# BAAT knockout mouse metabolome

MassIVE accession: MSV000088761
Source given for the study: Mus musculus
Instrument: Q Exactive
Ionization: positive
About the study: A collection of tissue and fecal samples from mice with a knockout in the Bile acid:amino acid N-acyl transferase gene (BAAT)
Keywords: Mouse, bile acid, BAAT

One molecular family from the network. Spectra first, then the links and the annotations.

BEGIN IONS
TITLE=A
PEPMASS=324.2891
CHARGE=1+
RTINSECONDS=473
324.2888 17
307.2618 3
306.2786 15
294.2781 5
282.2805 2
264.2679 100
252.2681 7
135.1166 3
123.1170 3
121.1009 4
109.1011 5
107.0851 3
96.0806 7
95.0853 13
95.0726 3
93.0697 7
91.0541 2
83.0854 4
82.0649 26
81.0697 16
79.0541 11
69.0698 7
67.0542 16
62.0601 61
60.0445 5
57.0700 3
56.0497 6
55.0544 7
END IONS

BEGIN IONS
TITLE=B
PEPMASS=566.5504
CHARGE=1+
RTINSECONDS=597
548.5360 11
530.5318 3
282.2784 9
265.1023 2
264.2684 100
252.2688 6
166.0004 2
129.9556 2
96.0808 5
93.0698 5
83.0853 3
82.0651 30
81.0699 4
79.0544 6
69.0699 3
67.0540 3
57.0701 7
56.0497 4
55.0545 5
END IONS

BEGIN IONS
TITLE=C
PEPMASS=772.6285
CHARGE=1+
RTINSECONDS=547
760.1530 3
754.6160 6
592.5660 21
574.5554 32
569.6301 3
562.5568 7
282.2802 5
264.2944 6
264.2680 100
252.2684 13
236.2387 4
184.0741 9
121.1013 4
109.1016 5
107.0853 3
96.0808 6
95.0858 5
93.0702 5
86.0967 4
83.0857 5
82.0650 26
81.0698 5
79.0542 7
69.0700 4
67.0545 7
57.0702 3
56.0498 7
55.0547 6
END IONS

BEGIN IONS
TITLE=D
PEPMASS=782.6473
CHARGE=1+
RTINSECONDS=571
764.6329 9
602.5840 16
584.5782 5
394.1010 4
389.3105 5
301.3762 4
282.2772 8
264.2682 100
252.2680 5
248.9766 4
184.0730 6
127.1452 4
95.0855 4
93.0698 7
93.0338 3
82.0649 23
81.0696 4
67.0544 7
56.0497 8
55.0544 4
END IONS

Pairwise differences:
D = B +C10H16O5 (216.0969)
C = B +C8H14O6 (206.0781)
B = A +C16H34O (242.2613)

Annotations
B: Lipid: Cer 18:1;O2/18:0 (C36H71NO3, [M+H]+).
D: Lipid: HexCer 18:1;O2/22:1 (C46H87NO8, [M+H]+). Double-bond positions are not determined.
C: [M+H]+ of HexCer 38:1;O3, C44H85NO9.
A: [M+H-H2O]+ of Cer 18:1;O2/2:0, C20H39NO3; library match, given at the level the spectrum supports. Belongs to ceramide.
